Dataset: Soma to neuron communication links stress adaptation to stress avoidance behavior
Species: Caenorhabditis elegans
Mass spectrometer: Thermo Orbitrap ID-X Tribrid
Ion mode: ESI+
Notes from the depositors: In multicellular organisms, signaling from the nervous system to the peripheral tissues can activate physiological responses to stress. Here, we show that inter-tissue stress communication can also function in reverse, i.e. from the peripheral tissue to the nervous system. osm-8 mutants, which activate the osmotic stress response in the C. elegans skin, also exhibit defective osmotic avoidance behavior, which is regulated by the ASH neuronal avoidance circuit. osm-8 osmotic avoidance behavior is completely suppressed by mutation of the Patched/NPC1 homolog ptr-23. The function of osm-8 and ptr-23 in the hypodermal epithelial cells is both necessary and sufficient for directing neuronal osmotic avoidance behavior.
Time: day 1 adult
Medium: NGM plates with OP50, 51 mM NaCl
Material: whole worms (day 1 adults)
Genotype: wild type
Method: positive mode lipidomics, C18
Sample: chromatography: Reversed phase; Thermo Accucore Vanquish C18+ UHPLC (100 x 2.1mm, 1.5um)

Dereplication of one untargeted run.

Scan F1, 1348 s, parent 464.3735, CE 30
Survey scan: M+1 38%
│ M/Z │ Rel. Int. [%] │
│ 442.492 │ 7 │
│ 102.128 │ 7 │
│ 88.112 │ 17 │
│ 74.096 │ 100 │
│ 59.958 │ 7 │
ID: The ion is C28H50NO4+. (p = 0.98).
Assigned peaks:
102.128 C6H16N+
88.112 C5H14N+
74.096 C4H12N+

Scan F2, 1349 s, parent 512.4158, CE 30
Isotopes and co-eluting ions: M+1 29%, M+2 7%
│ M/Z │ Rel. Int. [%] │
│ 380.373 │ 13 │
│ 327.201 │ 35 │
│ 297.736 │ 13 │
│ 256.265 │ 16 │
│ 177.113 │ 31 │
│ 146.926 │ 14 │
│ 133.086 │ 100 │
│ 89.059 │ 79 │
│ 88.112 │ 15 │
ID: Ion C26H58NO8+, likely [M+NH4]+ of C26H54O8; structure open. Likely class: Organooxygen compounds. (p = 0.94).
Candidates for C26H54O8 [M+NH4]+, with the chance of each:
Dodecylheptaglycol, CCCCCCCCCCCCOCCOCCOCCOCCOCCOCCOCCO, p=0.30
CCCCCCCCCCC(C)OCCOCCOCCOCCOCCOCCOCCO (in silico), p=0.05
not listed, p=0.65
Assigned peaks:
327.201 C14H31O8+
133.086 C6H13O3+
89.059 C4H9O2+

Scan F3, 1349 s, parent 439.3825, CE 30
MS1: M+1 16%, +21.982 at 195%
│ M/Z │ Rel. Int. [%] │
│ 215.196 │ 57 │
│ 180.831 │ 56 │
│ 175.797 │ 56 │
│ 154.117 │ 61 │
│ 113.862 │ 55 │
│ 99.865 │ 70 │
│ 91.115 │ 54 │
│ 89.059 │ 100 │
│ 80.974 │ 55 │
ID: Not annotated.

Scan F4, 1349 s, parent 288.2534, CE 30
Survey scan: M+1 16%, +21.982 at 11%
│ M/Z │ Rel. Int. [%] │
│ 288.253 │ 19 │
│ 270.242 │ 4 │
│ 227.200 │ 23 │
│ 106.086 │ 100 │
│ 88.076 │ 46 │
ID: Neutral formula C16H33NO3 ([M+H]+); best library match Lauryl diethanolamide, SMILES CCCCCCCCCCCC(=O)N(CCO)CCO. Chain isomers are possible. Compound class: Lipids and lipid-like molecules > Fatty Acyls.
Assigned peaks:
288.253 C16H34NO3+ (precursor)
270.242 C16H32NO2+ (loss of H2O)
227.200 C14H27O2+ (loss of C2H7NO)
106.086 C4H12NO2+
88.076 C4H10NO+

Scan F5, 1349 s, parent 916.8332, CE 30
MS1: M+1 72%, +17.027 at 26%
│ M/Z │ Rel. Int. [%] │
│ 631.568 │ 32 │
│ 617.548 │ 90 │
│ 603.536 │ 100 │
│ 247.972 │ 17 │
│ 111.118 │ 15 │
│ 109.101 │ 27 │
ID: [M+NH4]+ of TG 55:3, C58H106O6 (rule-based lipid annotation).
Assigned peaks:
617.548 C40H73O4+
111.118 C8H15+
109.101 C8H13+

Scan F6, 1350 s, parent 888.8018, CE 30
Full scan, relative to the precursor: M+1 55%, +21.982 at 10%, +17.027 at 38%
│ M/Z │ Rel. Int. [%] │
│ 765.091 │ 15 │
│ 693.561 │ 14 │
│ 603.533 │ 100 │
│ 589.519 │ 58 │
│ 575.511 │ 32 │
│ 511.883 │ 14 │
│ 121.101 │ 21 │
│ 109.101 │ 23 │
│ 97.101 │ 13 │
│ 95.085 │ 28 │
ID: The ion is C56H106NO6+. Likely class: Glycerolipids. (p = 1.00).
Assigned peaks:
603.533 C39H71O4+
589.519 C38H69O4+
121.101 C9H13+
109.101 C8H13+
97.101 C7H13+
95.085 C7H11+

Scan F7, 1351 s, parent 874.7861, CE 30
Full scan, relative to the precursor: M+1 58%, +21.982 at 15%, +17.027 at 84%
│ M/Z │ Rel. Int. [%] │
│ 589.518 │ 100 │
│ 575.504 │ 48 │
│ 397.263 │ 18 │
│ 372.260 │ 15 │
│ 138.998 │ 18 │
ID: Lipid: TG 52:3 (C55H100O6, [M+NH4]+).
Assigned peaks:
589.518 C38H69O4+
575.504 C37H67O4+

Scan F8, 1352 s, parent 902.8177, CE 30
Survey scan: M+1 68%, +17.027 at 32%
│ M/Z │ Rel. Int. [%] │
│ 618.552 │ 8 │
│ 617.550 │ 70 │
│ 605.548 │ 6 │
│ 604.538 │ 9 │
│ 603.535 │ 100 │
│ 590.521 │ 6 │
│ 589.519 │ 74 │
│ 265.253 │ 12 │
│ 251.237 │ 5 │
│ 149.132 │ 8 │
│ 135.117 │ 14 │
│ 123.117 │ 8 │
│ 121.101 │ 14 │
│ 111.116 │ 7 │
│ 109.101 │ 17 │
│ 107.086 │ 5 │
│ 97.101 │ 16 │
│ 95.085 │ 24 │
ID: Level 3: TG 54:3 | C57H104O6 | [M+NH4]+.
Assigned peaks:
617.550 C40H73O4+
605.548 C39H73O4+
603.535 C39H71O4+
589.519 C38H69O4+
265.253 C18H33O+
251.237 C17H31O+
149.132 C11H17+
135.117 C10H15+
123.117 C9H15+
121.101 C9H13+
111.116 C8H15+
109.101 C8H13+
107.086 C8H11+
97.101 C7H13+
95.085 C7H11+

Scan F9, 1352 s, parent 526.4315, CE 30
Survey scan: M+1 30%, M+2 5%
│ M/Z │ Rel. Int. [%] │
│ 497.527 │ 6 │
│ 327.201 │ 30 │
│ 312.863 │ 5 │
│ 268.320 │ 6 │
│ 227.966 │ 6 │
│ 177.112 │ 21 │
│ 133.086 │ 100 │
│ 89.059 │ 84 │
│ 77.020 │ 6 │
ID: Ion C27H60NO8+, likely [M+NH4]+ of C27H56O8; structure open. Likely class: Organooxygen compounds. (p = 0.97).
Candidates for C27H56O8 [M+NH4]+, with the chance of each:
CCCCCCCCCCCCCOCCOCCOCCOCCOCCOCCOCCO, p=0.19
CCCCCCCCCCCC(C)OCCOCCOCCOCCOCCOCCOCCO (in silico), p=0.10
not listed, p=0.71
Assigned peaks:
327.201 C14H31O8+

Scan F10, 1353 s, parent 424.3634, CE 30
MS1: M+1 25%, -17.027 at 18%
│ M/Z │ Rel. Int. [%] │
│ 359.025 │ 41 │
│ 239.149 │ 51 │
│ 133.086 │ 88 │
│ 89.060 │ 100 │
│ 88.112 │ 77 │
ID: The ion is C22H50NO6+. Likely class: Organooxygen compounds. (p = 0.91).
Assigned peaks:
239.149 C10H23O6+

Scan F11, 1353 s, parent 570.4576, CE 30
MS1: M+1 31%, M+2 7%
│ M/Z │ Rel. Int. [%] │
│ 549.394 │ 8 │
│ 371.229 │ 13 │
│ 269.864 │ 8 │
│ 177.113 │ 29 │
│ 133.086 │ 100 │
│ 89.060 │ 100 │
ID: Ion C29H64NO9+, likely [M+NH4]+ of C29H60O9; structure open. Likely class: Organooxygen compounds. (p = 0.95).
Candidates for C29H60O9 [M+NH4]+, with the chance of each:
CCCCCCCCCCCC(C)OCCOCCOCCOCCOCCOCCOCCOCCO, p=0.26
CCCCCCCCCCCCCOCCOCCOCCOCCOCCOCCOCCOCCO, p=0.14
CCCCCCCCCCC(CC)OCCOCCOCCOCCOCCOCCOCCOCCO (in silico), p=0.04
CCCCCCC(CCCCCC)OCCOCCOCCOCCOCCOCCOCCOCCO (in silico), p=0.03
not listed, p=0.53
Assigned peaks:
177.113 C8H17O4+
133.086 C6H13O3+
89.060 C4H9O2+

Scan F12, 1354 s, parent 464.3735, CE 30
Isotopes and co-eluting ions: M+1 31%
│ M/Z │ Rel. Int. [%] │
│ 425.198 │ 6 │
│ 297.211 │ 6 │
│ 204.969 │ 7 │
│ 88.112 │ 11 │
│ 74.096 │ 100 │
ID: The ion is C28H50NO4+. (p = 0.92).
Assigned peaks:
88.112 C5H14N+
74.096 C4H12N+

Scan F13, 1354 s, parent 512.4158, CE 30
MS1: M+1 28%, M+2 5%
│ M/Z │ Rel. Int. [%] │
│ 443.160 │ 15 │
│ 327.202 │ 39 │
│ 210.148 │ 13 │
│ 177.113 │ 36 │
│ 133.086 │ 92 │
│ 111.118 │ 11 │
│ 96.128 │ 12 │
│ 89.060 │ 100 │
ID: Ion C26H58NO8+, likely [M+NH4]+ of C26H54O8; structure open. Likely class: Organooxygen compounds. (p = 0.95).
Candidates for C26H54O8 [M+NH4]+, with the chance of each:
Dodecylheptaglycol, CCCCCCCCCCCCOCCOCCOCCOCCOCCOCCOCCO, p=0.30
CCCCCCCCCCC(C)OCCOCCOCCOCCOCCOCCOCCO (in silico), p=0.05
not listed, p=0.65
Assigned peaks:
327.202 C14H31O8+
210.148 C12H20NO2+
177.113 C8H17O4+
133.086 C6H13O3+
89.060 C4H9O2+

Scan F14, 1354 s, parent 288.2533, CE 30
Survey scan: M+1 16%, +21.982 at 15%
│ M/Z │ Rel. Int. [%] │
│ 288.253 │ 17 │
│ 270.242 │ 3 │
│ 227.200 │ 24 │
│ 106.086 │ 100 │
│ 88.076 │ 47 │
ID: C16H33NO3, seen as [M+H]+. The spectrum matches Lauryl diethanolamide, CCCCCCCCCCCC(=O)N(CCO)CCO (MSI level 2). The spectrum does not place double bonds or branches. Compound class: Lipids and lipid-like molecules / Fatty Acyls.
Assigned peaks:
288.253 C16H34NO3+ (precursor)
270.242 C16H32NO2+ (loss of H2O)
227.200 C14H27O2+ (loss of C2H7NO)
106.086 C4H12NO2+
88.076 C4H10NO+

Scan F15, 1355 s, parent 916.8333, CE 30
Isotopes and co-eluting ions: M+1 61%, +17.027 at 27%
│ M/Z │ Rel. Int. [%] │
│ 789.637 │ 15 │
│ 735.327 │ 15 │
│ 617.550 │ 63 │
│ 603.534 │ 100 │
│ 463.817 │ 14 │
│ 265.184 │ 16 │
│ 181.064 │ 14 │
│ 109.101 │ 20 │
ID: Lipid: TG 55:3 (C58H106O6, [M+NH4]+).
Assigned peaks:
617.550 C40H73O4+
603.534 C39H71O4+
181.064 C13H9O+
109.101 C8H13+

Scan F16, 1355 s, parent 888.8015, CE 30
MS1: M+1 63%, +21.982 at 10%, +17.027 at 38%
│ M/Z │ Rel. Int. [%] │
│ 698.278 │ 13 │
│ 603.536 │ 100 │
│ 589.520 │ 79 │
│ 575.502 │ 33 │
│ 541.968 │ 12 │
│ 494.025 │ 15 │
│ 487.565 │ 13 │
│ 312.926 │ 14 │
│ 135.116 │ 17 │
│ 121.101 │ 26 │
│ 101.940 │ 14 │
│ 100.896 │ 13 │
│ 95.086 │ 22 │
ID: [M+NH4]+ of TG 53:3, C56H102O6 (rule-based lipid annotation).
Assigned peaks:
589.520 C38H69O4+
575.502 C37H67O4+
135.116 C10H15+
121.101 C9H13+
95.086 C7H11+

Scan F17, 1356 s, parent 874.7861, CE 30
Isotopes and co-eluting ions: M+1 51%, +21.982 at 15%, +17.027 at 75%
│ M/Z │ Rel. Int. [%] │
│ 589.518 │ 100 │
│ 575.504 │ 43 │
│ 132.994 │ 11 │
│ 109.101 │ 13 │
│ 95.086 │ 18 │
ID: Lipid: TG 52:3 (C55H100O6, [M+NH4]+).
Assigned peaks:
589.518 C38H69O4+
575.504 C37H67O4+
109.101 C8H13+
95.086 C7H11+

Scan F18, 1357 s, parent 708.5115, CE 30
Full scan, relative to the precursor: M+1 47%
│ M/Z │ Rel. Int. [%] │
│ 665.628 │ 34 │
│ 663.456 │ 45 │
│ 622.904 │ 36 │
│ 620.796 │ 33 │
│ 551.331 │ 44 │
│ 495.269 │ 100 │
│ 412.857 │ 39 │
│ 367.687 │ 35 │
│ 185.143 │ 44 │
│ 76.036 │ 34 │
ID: Unknown.

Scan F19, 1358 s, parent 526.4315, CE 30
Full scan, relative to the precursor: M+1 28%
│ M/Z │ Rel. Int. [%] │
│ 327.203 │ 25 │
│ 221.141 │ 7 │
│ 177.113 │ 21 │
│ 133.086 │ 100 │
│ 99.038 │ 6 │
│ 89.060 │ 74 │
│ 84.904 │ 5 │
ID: Ion C27H60NO8+, likely [M+NH4]+ of C27H56O8; structure open. Likely class: Organooxygen compounds. (p = 0.98).
Candidates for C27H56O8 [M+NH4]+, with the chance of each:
CCCCCCCCCCCCCOCCOCCOCCOCCOCCOCCOCCO, p=0.19
CCCCCCCCCCCC(C)OCCOCCOCCOCCOCCOCCOCCO (in silico), p=0.10
not listed, p=0.71

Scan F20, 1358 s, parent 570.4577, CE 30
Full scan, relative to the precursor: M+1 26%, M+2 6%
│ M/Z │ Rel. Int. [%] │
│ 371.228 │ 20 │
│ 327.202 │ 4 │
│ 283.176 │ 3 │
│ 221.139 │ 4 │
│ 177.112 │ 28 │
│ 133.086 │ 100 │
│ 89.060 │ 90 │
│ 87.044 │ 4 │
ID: Ion C29H64NO9+, likely [M+NH4]+ of C29H60O9; structure open. Likely class: Organooxygen compounds. (p = 0.96).
Candidates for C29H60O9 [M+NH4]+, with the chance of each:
CCCCCCCCCCCC(C)OCCOCCOCCOCCOCCOCCOCCOCCO, p=0.26
CCCCCCCCCCCCCOCCOCCOCCOCCOCCOCCOCCOCCO, p=0.14
CCCCCCCCCCC(CC)OCCOCCOCCOCCOCCOCCOCCOCCO (in silico), p=0.04
CCCCCCC(CCCCCC)OCCOCCOCCOCCOCCOCCOCCOCCO (in silico), p=0.03
not listed, p=0.53
Assigned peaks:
371.228 C16H35O9+
177.112 C8H17O4+
133.086 C6H13O3+
89.060 C4H9O2+
87.044 C4H7O2+

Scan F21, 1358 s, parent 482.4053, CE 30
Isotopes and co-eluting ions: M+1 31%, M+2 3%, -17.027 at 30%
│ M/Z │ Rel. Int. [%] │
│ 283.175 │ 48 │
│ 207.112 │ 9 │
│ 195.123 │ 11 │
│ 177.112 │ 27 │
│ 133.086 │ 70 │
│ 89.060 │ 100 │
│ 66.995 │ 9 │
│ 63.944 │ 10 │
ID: Ion C25H56NO7+, likely [M+NH4]+ of C25H52O7; structure open. Likely class: Organooxygen compounds. (p = 0.92).
Candidates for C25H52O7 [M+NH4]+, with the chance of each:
CCCCCCCCCCCCCOCCOCCOCCOCCOCCOCCO, p=0.28
CCCCCCCCCCCC(C)OCCOCCOCCOCCOCCOCCO (in silico), p=0.06
not listed, p=0.66
Assigned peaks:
283.175 C12H27O7+
195.123 C8H19O5+

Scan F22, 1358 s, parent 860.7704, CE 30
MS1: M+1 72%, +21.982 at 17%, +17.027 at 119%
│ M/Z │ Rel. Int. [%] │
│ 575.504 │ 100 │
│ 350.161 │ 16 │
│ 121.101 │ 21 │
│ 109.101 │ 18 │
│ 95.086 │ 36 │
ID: triacylglycerol; TG 51:3; C54H98O6; [M+NH4]+.
Assigned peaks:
575.504 C37H67O4+
121.101 C9H13+
109.101 C8H13+
95.086 C7H11+

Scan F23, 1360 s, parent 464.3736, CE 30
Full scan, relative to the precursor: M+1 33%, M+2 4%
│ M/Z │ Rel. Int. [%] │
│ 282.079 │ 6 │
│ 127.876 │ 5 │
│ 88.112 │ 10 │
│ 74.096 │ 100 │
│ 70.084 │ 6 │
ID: The ion is C28H50NO4+. (p = 0.91).
Assigned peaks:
88.112 C5H14N+
74.096 C4H12N+

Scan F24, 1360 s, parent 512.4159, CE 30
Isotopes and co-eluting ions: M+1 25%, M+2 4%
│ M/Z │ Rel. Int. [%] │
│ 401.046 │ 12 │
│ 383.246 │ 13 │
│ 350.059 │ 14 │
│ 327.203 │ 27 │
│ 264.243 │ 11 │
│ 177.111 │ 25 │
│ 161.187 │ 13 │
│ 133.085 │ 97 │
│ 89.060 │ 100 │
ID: Ion C26H58NO8+, likely [M+NH4]+ of C26H54O8; structure open. Likely class: Organooxygen compounds. (p = 0.94).
Candidates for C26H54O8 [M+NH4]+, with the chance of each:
Dodecylheptaglycol, CCCCCCCCCCCCOCCOCCOCCOCCOCCOCCOCCO, p=0.30
CCCCCCCCCCC(C)OCCOCCOCCOCCOCCOCCOCCO (in silico), p=0.05
not listed, p=0.65
Assigned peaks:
177.111 C8H17O4+
133.085 C6H13O3+
89.060 C4H9O2+

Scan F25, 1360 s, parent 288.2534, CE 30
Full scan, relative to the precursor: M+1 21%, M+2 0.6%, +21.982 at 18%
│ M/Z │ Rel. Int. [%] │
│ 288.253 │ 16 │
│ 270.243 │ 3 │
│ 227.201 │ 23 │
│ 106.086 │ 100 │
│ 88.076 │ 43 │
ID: Neutral formula C16H33NO3 ([M+H]+); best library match Lauryl diethanolamide, SMILES CCCCCCCCCCCC(=O)N(CCO)CCO. Chain, branch and double-bond positions are not determined. Compound class: Lipids and lipid-like molecules > Fatty Acyls.
Assigned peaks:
288.253 C16H34NO3+ (precursor)
270.243 C16H32NO2+ (loss of H2O)
227.201 C14H27O2+ (loss of C2H7NO)
106.086 C4H12NO2+
88.076 C4H10NO+

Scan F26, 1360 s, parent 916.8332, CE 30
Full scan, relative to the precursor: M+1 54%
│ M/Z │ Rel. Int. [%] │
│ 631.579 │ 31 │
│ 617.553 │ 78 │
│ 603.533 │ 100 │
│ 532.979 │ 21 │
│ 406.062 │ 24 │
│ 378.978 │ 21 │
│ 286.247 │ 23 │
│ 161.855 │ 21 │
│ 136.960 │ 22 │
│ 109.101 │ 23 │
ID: [M+NH4]+ of TG 55:3, C58H106O6 (rule-based lipid annotation).
Assigned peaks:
603.533 C39H71O4+
109.101 C8H13+

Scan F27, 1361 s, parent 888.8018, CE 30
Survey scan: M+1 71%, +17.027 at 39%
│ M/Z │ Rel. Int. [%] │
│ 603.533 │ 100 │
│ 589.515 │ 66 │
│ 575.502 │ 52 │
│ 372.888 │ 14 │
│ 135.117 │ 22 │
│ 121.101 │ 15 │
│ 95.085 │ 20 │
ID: Lipid: TG 53:3 (C56H102O6, [M+NH4]+).
Assigned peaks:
603.533 C39H71O4+
575.502 C37H67O4+
135.117 C10H15+
121.101 C9H13+
95.085 C7H11+

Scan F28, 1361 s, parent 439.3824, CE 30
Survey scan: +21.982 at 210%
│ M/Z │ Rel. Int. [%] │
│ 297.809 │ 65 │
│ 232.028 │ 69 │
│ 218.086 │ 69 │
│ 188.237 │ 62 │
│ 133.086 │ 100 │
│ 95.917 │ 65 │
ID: No annotation.

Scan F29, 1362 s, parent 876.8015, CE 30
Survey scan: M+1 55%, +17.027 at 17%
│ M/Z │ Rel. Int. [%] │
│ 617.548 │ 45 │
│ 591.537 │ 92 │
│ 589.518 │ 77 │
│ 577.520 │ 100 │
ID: Ion C55H106NO6+, likely [M+NH4]+ of C55H102O6; structure open. Likely class: Glycerolipids. (p = 0.97).
Assigned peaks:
617.548 C40H73O4+
589.518 C38H69O4+
577.520 C37H69O4+
